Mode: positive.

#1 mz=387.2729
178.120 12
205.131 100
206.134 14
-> Composition C20H36N4NaO2+; not identified further. RT 3.6 min.
Peak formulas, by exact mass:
205.131 C10H18N2NaO+
178.120 C9H17NNaO+

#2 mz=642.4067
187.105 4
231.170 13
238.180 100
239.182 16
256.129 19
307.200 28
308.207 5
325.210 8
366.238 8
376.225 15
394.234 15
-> Likely formula C31H55N5O9 ([M+H]+, ion C31H56N5O9+). RT 5.7 min.
Candidates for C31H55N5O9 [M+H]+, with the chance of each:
Stephensiolide D, CCCCCCCCCC(=O)NC1C(=O)NC(CO)C(=O)NC(CO)C(=O)NC(C(C)C)C(=O)NC(C(C)CC)C(=O)OC1C: 0.17
none of these: 0.83
Peak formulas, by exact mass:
394.234 C20H32N3O5+
376.225 C22H32O5+•
366.238 C19H32N3O4+
256.129 C11H18N3O4+
238.180 C14H24NO2+
231.170 C11H23N2O3+

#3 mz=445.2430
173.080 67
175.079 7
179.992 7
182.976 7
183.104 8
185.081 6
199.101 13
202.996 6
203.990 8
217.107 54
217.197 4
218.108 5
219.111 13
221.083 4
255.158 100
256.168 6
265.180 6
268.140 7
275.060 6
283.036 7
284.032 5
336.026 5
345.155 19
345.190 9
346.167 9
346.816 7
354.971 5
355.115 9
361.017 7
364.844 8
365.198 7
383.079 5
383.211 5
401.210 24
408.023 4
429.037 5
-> Composition C22H37O9+; not identified further. Another ion of the same compound would help confirm this. RT 5.8 min.
Peak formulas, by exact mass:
345.190 C17H29O7+
345.155 C16H25O8+
265.180 C16H25O3+
255.158 C14H23O4+
217.107 C10H17O5+
185.081 C9H13O4+
173.080 C8H13O4+

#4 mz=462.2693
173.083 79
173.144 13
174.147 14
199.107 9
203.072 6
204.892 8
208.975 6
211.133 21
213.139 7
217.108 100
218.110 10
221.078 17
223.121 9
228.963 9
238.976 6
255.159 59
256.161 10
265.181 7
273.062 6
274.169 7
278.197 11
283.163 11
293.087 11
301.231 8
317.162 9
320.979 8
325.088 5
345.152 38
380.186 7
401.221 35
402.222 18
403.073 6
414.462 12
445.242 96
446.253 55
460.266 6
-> Composition C22H40NO9+; not identified further. Class: Carboxylic acids and derivatives. RT 5.8 min.
Peak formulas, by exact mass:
446.253 C22H38O9+•
445.242 C22H37O9+ (loss of NH3)
293.087 C11H17O9+
278.197 C13H28NO5+
255.159 C14H23O4+
217.108 C13H15NO2+•
211.133 C12H19O3+
173.083 C11H11NO+•

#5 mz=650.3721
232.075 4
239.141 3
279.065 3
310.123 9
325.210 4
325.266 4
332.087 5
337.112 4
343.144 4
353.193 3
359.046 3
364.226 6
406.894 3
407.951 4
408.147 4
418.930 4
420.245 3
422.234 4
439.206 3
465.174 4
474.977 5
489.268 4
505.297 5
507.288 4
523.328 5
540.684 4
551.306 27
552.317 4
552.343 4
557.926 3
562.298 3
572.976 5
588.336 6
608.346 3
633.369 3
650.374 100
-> Likely formula C30H53N5O9 ([M+Na]+, ion C30H53N5NaO9+). Another ion of the same compound would help confirm this. RT 6.1 min.
Peak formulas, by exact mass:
650.374 C30H53N5NaO9+ precursor
633.369 C30H52N5NaO8+•
489.268 C23H38N4NaO6+
408.147 C15H23N5NaO7+
337.112 C12H18N4NaO6+
332.087 C15H14N3O6+
325.210 C15H30N2NaO4+
239.141 C15H20NaO+
232.075 C16H10NO+

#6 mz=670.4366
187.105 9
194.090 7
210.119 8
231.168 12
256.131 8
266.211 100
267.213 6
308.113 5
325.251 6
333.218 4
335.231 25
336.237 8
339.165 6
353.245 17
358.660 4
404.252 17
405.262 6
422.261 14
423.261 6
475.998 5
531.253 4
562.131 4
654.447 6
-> Likely formula C33H59N5O9 ([M+H]+, ion C33H60N5O9+). RT 6.3 min.
Candidates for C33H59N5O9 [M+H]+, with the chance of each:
Stephensiolide I, CCCCCCCCCCCC(=O)NC1C(=O)NC(CO)C(=O)NC(CO)C(=O)NC(C(C)C)C(=O)NC(C(C)CC)C(=O)OC1C: 0.25
none of these: 0.75
Peak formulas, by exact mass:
422.261 C17H36N5O7+
404.252 C22H34N3O4+
353.245 C22H31N3O+•
333.218 C19H29N2O3+
266.211 C16H28NO2+
210.119 C5H16N5O4+

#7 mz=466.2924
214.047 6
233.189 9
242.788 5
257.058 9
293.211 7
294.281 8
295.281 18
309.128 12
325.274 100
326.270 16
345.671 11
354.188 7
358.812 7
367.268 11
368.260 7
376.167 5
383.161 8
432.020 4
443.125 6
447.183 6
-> Level 3: LPE 17:1 | C22H44NO7P | [M+H]+. RT 6.4 min.
Peak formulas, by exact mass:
326.270 C19H36NO3+
325.274 C20H37O3+
233.189 C16H25O+
214.047 C5H13NO6P+

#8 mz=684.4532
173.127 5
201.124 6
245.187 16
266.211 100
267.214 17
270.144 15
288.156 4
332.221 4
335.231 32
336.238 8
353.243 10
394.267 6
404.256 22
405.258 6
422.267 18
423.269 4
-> Likely formula C34H61N5O9 ([M+H]+, ion C34H62N5O9+). Class: Peptidomimetics. RT 6.5 min.
Candidates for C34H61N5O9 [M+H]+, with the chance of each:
Stephensiolide K, CCCCCCCCCCCC(=O)NC1C(=O)NC(CO)C(=O)NC(CO)C(=O)NC(C(C)CC)C(=O)NC(C(C)CC)C(=O)OC1C: 0.10
none of these: 0.90
Peak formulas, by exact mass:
422.267 C24H38O6+•
404.256 C24H36O5+•
353.243 C19H33N2O4+
332.221 C20H30NO3+
288.156 C12H22N3O5+
270.144 C12H20N3O4+
266.211 C16H28NO2+
245.187 C12H25N2O3+
201.124 C9H17N2O3+

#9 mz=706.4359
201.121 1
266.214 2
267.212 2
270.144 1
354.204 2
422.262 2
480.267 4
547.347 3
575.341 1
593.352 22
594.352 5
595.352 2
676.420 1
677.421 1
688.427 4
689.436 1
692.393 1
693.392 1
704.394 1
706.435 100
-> Likely formula C34H61N5O9 ([M+Na]+, ion C34H61N5NaO9+). RT 6.5 min.
Candidates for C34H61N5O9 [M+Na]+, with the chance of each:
Stephensiolide K, CCCCCCCCCCCC(=O)NC1C(=O)NC(CO)C(=O)NC(CO)C(=O)NC(C(C)CC)C(=O)NC(C(C)CC)C(=O)OC1C: 0.09
CCCCCCCCC1OC(=O)CN=C(O)C(C(C)O)N=C(O)C(CO)N=C(O)C(C(C)CC)N=C(O)C(CC(C)C)N(C)C(=O)C1C: 0.09
CCCCCCCCCCCCC(=O)NC1C(=O)NC(CO)C(=O)NC(CO)C(=O)NC(C(C)C)C(=O)NC(C(C)CC)C(=O)OC1C (in silico): 0.06
none of these: 0.76
Peak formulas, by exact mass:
706.435 C34H61N5NaO9+ precursor
688.427 C34H59N5NaO8+ (loss of H2O)
575.341 C28H48N4NaO7+
354.204 C20H29NNaO3+
270.144 C12H20N3O4+
201.121 C7H18N2NaO3+

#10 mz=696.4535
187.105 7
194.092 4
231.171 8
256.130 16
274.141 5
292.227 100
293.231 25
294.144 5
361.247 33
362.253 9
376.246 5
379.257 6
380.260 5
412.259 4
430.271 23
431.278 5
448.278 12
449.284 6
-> Likely formula C35H61N5O9 ([M+H]+, ion C35H62N5O9+). Class: Peptidomimetics. RT 6.5 min.
Peak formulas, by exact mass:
430.271 C24H36N3O4+
361.247 C21H33N2O3+
294.144 C14H20N3O4+
292.227 C18H30NO2+
256.130 C11H18N3O4+
231.171 C11H23N2O3+
194.092 C9H12N3O2+

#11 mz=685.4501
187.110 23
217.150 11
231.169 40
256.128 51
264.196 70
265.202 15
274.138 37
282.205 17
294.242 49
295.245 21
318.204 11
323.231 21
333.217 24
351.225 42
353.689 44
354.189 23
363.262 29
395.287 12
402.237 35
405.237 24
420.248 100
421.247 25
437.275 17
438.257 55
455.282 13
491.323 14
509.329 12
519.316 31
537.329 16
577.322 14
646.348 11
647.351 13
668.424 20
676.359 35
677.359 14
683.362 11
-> Likely formula C33H57N5O9 ([M+NH4]+, ion C33H61N6O9+). Class: Peptidomimetics. RT 6.7 min.
Candidates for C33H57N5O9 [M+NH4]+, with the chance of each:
Stephensiolide F, CCCCCCC=CCCCC(=O)NC1C(=O)NC(CO)C(=O)NC(CO)C(=O)NC(C(C)C)C(=O)NC(C(C)CC)C(=O)OC1C: 0.16
none of these: 0.84
Peak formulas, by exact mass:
668.424 C33H58N5O9+ (loss of NH3)
509.329 C21H45N6O8+
491.323 C26H43N4O5+
455.282 C17H39N6O8+
421.247 C23H35NO6+•
402.237 C19H34N2O7+•
395.287 C17H39N4O6+
333.217 C19H29N2O3+
294.242 C18H32NO2+
274.138 C9H18N6O4+•
264.196 C16H26NO2+
231.169 C11H23N2O3+
187.110 C11H13N3+•

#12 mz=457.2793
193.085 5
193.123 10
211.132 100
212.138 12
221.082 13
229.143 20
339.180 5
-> Composition C24H41O8+; not identified further. RT 6.8 min.
Peak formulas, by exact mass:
339.180 C18H27O6+
229.143 C12H21O4+
211.132 C12H19O3+
193.123 C12H17O2+
193.085 C11H13O3+

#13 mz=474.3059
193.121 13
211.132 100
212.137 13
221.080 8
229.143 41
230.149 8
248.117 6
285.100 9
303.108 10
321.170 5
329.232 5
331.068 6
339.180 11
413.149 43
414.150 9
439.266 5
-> Likely formula C24H40O8 ([M+NH4]+, ion C24H44NO8+). RT 6.8 min.
Peak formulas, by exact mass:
329.232 C18H33O5+
303.108 C13H19O8+
229.143 C12H21O4+
221.080 C12H13O4+
211.132 C12H19O3+
193.121 C12H17O2+

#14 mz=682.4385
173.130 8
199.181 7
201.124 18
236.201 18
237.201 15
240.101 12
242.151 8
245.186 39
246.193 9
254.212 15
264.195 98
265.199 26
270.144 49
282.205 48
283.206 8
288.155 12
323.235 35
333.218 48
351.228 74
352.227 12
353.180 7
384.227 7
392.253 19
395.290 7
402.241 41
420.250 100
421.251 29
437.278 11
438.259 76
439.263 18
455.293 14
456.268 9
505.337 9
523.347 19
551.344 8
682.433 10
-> Likely formula C34H59N5O9 ([M+H]+, ion C34H60N5O9+). Class: Peptidomimetics. RT 6.9 min.
Candidates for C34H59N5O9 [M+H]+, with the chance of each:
CCCCCCC=CCCCC(=O)NC1C(=O)NC(CO)C(=O)NC(CO)C(=O)NC(C(C)CC)C(=O)NC(C(C)CC)C(=O)OC1C (in silico): 0.10
none of these: 0.90
Peak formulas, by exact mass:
682.433 C34H60N5O9+ precursor
551.344 C28H47N4O7+
523.347 C27H47N4O6+
456.268 C17H38N5O9+
438.259 C22H36N3O6+
437.278 C24H39NO6+•
420.250 C22H34N3O5+
402.241 C24H34O5+•
395.290 C22H39N2O4+
392.253 C21H34N3O4+
352.227 C23H30NO2+
351.228 C19H31N2O4+
333.218 C19H29N2O3+
288.155 C12H22N3O5+
282.205 C16H28NO3+
270.144 C12H20N3O4+
264.195 C16H26NO2+
254.212 C15H28NO2+
246.193 C10H24N5O2+
245.186 C12H25N2O3+
240.101 C15H14NO2+
236.201 C15H26NO+
199.181 C11H23N2O+

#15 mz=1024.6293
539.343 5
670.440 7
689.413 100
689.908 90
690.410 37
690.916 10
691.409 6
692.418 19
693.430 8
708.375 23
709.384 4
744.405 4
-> No annotation. RT 7.0 min.

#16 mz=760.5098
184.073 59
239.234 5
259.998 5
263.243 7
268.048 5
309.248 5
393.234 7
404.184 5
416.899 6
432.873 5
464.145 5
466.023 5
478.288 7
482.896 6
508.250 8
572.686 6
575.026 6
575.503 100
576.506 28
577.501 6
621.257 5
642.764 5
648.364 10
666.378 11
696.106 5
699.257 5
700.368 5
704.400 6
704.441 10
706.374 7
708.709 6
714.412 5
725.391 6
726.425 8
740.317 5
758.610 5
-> phosphatidylserine; PS 34:2; C40H74NO10P; [M+H]+. Sum composition; the individual chains are not resolved. RT 7.1 min.
Peak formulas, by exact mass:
577.501 C33H69O7+
575.503 C37H67O4+

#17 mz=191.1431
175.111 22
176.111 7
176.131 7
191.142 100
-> Composition C13H19O+; not identified further. RT 7.4 min.
Peak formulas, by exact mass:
191.142 C13H19O+ precursor
175.111 C12H15O+ (loss of CH4)

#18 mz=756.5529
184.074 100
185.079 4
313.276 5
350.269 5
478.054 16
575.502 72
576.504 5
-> phosphatidylcholine; PC 34:3; C42H78NO8P; [M+H]+. RT 8.0 min.
Peak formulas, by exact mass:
575.502 C37H67O4+
350.269 C21H36NO3+
184.074 C5H15NO4P+

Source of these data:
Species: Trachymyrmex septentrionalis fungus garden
MS platform: maXis
Material: fungus garden
Extract: dichloromethane/methanol
Method: C18 reversed phase, ESI, maXis Q-TOF
Project: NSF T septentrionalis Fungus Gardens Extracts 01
